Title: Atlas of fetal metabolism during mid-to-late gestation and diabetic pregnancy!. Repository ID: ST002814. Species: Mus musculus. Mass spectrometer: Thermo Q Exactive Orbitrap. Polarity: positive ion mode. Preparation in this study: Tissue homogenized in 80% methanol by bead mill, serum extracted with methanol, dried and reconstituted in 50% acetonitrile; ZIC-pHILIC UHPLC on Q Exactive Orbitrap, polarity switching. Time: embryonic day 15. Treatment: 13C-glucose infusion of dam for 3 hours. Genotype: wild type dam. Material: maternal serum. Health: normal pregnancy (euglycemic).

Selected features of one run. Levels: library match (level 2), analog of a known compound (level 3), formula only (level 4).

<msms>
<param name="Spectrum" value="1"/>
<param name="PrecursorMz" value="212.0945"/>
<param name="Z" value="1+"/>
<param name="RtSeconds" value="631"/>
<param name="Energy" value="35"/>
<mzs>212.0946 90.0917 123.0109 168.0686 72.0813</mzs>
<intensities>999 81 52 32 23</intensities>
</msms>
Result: Composition C7H18NO4S+; not identified further. Likely class: Organic sulfonic acids and derivatives. (p = 1.00).
Structure candidates for C7H17NO4S [M+H]+, most likely first: C[N+](C)(CCO)CCCS(=O)(=O)[O-], p=30%; not listed, p=70%
Fragment ions: 72.0813: C4H10N+; 90.0917: C4H12NO+; 123.0109: C3H7O3S+; 168.0686: C5H14NO3S+; 212.0946: precursor

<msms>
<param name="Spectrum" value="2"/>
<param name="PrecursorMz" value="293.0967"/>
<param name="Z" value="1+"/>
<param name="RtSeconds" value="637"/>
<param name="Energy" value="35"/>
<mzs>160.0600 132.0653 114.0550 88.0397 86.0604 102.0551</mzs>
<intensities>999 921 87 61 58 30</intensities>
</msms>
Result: [M+H]+ of EDTA (C10H16N2O8); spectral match. O=C(O)CN(CCN(CC(=O)O)CC(=O)O)CC(=O)O. Compound class: Organic acids and derivatives / Carboxylic acids and derivatives.
Fragment ions: 86.0604: C4H8NO+; 88.0397: C3H6NO2+; 102.0551: C4H8NO2+; 114.0550: C5H8NO2+; 132.0653: C5H10NO3+; 160.0600: C6H10NO4+ (*CCN(CC(=O)O)CC(=O)O)

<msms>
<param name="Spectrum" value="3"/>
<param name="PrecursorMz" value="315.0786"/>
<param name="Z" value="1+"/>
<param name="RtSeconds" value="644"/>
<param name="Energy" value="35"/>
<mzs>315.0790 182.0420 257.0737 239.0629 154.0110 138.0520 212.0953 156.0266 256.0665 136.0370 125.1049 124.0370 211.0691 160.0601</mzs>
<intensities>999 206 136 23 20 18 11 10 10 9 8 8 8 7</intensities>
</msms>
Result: [M+Na]+, C10H16N2O8, O=C(O)CN(CCN(CC(=O)O)CC(=O)O)CC(=O)O, EDTA [level 2]. Belongs to Organic acids and derivatives > Carboxylic acids and derivatives.
Fragment ions: 138.0520: C5H9NNaO2+; 154.0110: C4H5NNaO4+; 156.0266: C4H7NNaO4+; 182.0420: C6H9NNaO4+; 239.0629: C8H12N2NaO5+; 257.0737: C8H14N2NaO6+; 315.0790: precursor

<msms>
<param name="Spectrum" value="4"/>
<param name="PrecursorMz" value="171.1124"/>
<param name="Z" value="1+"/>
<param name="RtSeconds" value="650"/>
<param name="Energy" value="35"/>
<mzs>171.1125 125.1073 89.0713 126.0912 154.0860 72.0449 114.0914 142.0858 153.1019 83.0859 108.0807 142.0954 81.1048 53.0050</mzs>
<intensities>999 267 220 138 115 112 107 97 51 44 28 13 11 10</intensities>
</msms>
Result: Composition C8H15N2O2+; not identified further. (p = 0.99).
Structure candidates for C8H14N2O2 [M+H]+, most likely first: 1,5-diazecane-2,6-dione, O=C1CCCCNC(=O)CCN1, p=10%; not listed, p=90%
Fragment ions: 72.0449: C3H6NO+; 83.0859: C6H11+; 89.0713: C3H9N2O+; 108.0807: C7H10N+; 114.0914: C6H12NO+; 125.1073: C7H13N2+; 126.0912: C7H12NO+; 142.0858: C7H12NO2+; 153.1019: C8H13N2O+; 154.0860: C8H12NO2+; 171.1125: precursor

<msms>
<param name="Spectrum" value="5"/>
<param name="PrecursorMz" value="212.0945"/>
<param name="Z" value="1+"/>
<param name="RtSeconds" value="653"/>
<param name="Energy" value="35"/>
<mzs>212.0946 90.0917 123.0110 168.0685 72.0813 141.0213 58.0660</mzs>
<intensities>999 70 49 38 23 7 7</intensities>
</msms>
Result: Composition C7H18NO4S+; not identified further. Likely class: Organic sulfonic acids and derivatives. (p = 1.00).
Fragment ions: 58.0660: C3H8N+; 72.0813: C4H10N+; 90.0917: C4H12NO+; 123.0110: C3H7O3S+; 141.0213: C3H9O4S+; 168.0685: C5H14NO3S+; 212.0946: precursor

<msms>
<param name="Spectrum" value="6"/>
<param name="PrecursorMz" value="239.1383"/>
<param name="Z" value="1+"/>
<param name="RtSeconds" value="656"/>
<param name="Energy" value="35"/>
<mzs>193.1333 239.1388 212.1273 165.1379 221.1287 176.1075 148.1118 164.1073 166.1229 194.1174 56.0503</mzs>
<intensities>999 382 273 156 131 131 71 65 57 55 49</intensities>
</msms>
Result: Composition C12H19N2O3+; not identified further. Likely class: Carboxylic acids and derivatives. (p = 0.98).
Structure candidates for C12H18N2O3 [M+H]+, most likely first: O=C(O)C1C2CNCC(C2)C2CCCC(=O)N21, p=4%; 2-amino-6-(2-formyl-5-methylpyrrol-1-yl)hexanoic acid, Cc1ccc(C=O)n1CCCCC(N)C(=O)O (in silico), p=4%; O=C(O)C1CC2(CN1)CC1(CCCC1)NC2=O, p=3%; not listed, p=89%
Fragment ions: 56.0503: C3H6N+; 148.1118: C10H14N+; 164.1073: C10H14NO+; 165.1379: C10H17N2+; 166.1229: C10H16NO+; 176.1075: C11H14NO+; 193.1333: C11H17N2O+; 194.1174: C11H16NO2+; 212.1273: C11H18NO3+; 221.1287: C12H17N2O2+; 239.1388: precursor

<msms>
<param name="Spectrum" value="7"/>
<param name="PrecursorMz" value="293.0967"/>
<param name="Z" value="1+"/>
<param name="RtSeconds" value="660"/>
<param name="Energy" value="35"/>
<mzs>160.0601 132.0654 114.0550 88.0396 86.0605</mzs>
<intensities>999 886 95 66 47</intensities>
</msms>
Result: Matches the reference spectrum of EDTA. Formula C10H16N2O8, ion [M+H]+, structure O=C(O)CN(CCN(CC(=O)O)CC(=O)O)CC(=O)O. Compound class: Carboxylic acids and derivatives.
Fragment ions: 86.0605: C4H8NO+; 88.0396: C3H6NO2+; 114.0550: C5H8NO2+; 132.0654: C5H10NO3+; 160.0601: C6H10NO4+ (*CCN(CC(=O)O)CC(=O)O)

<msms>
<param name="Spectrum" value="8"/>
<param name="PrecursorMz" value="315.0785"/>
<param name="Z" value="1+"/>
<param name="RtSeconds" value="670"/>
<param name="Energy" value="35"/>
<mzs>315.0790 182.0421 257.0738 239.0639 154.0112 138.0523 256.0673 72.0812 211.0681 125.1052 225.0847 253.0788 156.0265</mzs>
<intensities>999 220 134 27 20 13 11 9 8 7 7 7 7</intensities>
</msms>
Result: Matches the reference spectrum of EDTA. Formula C10H16N2O8, ion [M+Na]+, structure O=C(O)CN(CCN(CC(=O)O)CC(=O)O)CC(=O)O. Belongs to Carboxylic acids and derivatives.
Fragment ions: 72.0812: C4H10N+; 138.0523: C5H9NNaO2+; 154.0112: C4H5NNaO4+; 156.0265: C4H7NNaO4+; 182.0421: C6H9NNaO4+; 239.0639: C8H12N2NaO5+; 257.0738: C8H14N2NaO6+; 315.0790: precursor

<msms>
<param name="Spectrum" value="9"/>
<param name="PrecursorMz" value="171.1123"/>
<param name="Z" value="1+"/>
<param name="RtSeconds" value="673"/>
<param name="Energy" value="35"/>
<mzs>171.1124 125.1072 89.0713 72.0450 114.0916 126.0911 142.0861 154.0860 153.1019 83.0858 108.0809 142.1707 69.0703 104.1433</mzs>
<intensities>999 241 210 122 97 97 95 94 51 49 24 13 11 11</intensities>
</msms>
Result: Composition C8H15N2O2+; not identified further. (p = 0.99).
Structure candidates for C8H14N2O2 [M+H]+, most likely first: 1,5-diazecane-2,6-dione, O=C1CCCCNC(=O)CCN1, p=10%; not listed, p=90%
Fragment ions: 69.0703: C5H9+; 72.0450: C3H6NO+; 83.0858: C6H11+; 89.0713: C3H9N2O+; 108.0809: C7H10N+; 114.0916: C6H12NO+; 125.1072: C7H13N2+; 126.0911: C7H12NO+; 142.0861: C7H12NO2+; 153.1019: C8H13N2O+; 154.0860: C8H12NO2+; 171.1124: precursor

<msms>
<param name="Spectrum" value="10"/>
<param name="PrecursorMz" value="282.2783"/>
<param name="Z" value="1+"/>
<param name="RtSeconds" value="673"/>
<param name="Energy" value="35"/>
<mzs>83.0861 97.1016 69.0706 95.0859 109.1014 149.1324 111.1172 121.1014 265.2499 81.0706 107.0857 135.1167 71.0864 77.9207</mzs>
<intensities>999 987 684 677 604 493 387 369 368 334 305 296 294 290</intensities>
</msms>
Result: Composition C18H36NO+; not identified further. Likely class: Fatty Acyls. (p = 1.00).
Fragment ions: 69.0706: C5H9+; 71.0864: C5H11+; 81.0706: C6H9+; 83.0861: C6H11+; 95.0859: C7H11+; 97.1016: C7H13+; 107.0857: C8H11+; 109.1014: C8H13+; 111.1172: C8H15+; 121.1014: C9H13+; 135.1167: C10H15+; 149.1324: C11H17+

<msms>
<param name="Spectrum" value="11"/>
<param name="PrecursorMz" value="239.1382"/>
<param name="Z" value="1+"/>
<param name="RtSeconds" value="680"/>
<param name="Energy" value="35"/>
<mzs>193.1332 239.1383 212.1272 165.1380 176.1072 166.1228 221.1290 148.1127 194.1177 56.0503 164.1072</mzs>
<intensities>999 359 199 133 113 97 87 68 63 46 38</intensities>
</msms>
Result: Composition C12H19N2O3+; not identified further. Likely class: Carboxylic acids and derivatives. (p = 0.98).
Structure candidates for C12H18N2O3 [M+H]+, most likely first: O=C(O)C1C2CNCC(C2)C2CCCC(=O)N21, p=4%; 2-amino-6-(2-formyl-5-methylpyrrol-1-yl)hexanoic acid, Cc1ccc(C=O)n1CCCCC(N)C(=O)O (in silico), p=4%; O=C(O)C1CC2(CN1)CC1(CCCC1)NC2=O, p=3%; not listed, p=89%
Fragment ions: 56.0503: C3H6N+; 148.1127: C10H14N+; 165.1380: C10H17N2+; 166.1228: C10H16NO+; 176.1072: C11H14NO+; 193.1332: C11H17N2O+; 194.1177: C11H16NO2+; 212.1272: C11H18NO3+; 221.1290: C12H17N2O2+; 239.1383: precursor

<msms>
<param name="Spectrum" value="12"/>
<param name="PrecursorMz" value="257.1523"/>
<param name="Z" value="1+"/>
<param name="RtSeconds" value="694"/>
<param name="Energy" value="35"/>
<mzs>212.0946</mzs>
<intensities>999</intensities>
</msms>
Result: No confident match or formula.

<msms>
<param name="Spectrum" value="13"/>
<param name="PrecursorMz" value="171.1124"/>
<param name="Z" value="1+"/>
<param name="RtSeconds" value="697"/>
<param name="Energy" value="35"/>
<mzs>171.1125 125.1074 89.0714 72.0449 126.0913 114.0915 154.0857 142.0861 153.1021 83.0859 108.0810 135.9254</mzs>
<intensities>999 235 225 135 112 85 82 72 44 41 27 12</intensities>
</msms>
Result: Composition C8H15N2O2+; not identified further. (p = 0.99).
Structure candidates for C8H14N2O2 [M+H]+, most likely first: 1,5-diazecane-2,6-dione, O=C1CCCCNC(=O)CCN1, p=10%; not listed, p=90%
Fragment ions: 72.0449: C3H6NO+; 83.0859: C6H11+; 89.0714: C3H9N2O+; 108.0810: C7H10N+; 114.0915: C6H12NO+; 125.1074: C7H13N2+; 126.0913: C7H12NO+; 142.0861: C7H12NO2+; 153.1021: C8H13N2O+; 154.0857: C8H12NO2+; 171.1125: precursor

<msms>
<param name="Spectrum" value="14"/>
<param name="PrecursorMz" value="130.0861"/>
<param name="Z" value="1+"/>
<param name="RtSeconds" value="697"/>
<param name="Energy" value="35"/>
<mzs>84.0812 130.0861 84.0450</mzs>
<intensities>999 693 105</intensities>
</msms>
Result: Ion C6H12NO2+, likely [M+H]+ of C6H11NO2; structure open. Likely class: Carboxylic acids and derivatives. (p = 0.98).
Structure candidates for C6H11NO2 [M+H]+, most likely first: Pipecolic acid, O=C(O)C1CCCCN1, p=10%; not listed, p=90%
Fragment ions: 84.0450: C4H6NO+; 84.0812: C5H10N+; 130.0861: precursor

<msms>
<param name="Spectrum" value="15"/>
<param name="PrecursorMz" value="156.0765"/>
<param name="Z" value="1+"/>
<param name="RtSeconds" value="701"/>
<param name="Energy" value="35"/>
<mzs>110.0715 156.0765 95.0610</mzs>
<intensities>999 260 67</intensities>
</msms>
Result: C6H9N3O2, seen as [M+H]+; assigned to histidine, NC(Cc1c[nH]cn1)C(=O)O. Likely class: Carboxylic acids and derivatives. (p = 0.95).
Structure candidates for C6H9N3O2 [M+H]+, most likely first: histidine, NC(Cc1c[nH]cn1)C(=O)O, p=95%; not listed, p=5%
Fragment ions: 95.0610: C5H7N2+; 110.0715: C5H8N3+ histidine immonium; 156.0765: precursor

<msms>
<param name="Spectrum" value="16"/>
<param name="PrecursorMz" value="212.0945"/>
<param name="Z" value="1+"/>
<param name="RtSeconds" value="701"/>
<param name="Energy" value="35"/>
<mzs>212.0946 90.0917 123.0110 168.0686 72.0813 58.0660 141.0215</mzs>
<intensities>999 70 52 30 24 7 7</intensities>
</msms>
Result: Composition C7H18NO4S+; not identified further. Likely class: Organic sulfonic acids and derivatives. (p = 1.00).
Fragment ions: 58.0660: C3H8N+; 72.0813: C4H10N+; 90.0917: C4H12NO+; 123.0110: C3H7O3S+; 141.0215: C3H9O4S+; 168.0686: C5H14NO3S+; 212.0946: precursor

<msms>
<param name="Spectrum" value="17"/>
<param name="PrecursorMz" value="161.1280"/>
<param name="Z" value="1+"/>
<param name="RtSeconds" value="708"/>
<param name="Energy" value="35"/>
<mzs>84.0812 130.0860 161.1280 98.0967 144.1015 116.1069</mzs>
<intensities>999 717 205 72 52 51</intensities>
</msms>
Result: Level 2: N-Methyllysine | C7H16N2O2 | [M+H]+ | CNCCCCC(N)C(=O)O. (Organic acids and derivatives > Carboxylic acids and derivatives).
Fragment ions: 84.0812: C5H10N+; 98.0967: C6H12N+; 116.1069: C6H14NO+; 130.0860: C6H12NO2+; 144.1015: C7H14NO2+; 161.1280: precursor

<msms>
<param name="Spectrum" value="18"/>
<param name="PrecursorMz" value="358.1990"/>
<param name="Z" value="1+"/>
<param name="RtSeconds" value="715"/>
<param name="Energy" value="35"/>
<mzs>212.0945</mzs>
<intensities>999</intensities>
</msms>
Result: Not annotated.

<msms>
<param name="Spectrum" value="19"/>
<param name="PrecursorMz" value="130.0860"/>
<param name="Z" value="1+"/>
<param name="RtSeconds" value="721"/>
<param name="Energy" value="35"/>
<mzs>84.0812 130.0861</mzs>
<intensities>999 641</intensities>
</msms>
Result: Composition C6H12NO2+; not identified further. (p = 1.00).
Fragment ions: 84.0812: C5H10N+; 130.0861: precursor

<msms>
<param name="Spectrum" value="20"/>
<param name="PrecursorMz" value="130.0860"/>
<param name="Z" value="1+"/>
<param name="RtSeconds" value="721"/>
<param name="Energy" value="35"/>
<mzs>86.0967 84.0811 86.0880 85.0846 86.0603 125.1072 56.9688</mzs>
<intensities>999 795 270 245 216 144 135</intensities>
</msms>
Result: Ion C6H12NO2+, likely [M+H]+ of C6H11NO2; structure open. (p = 0.98).
Structure candidates for C6H11NO2 [M+H]+, most likely first: Pipecolic acid, O=C(O)C1CCCCN1, p=8%; 2-iminohexanoic acid, CCCCC(=N)C(=O)O, p=4%; 1-Piperidine carboxylic acid, O=C(O)N1CCCCC1, p=4%; 2-imino-3-methylpentanoic acid, CCC(C)C(=N)C(=O)O, p=3%; not listed, p=81%
Fragment ions: 84.0811: C5H10N+; 86.0603: C4H8NO+; 86.0967: C5H12N+
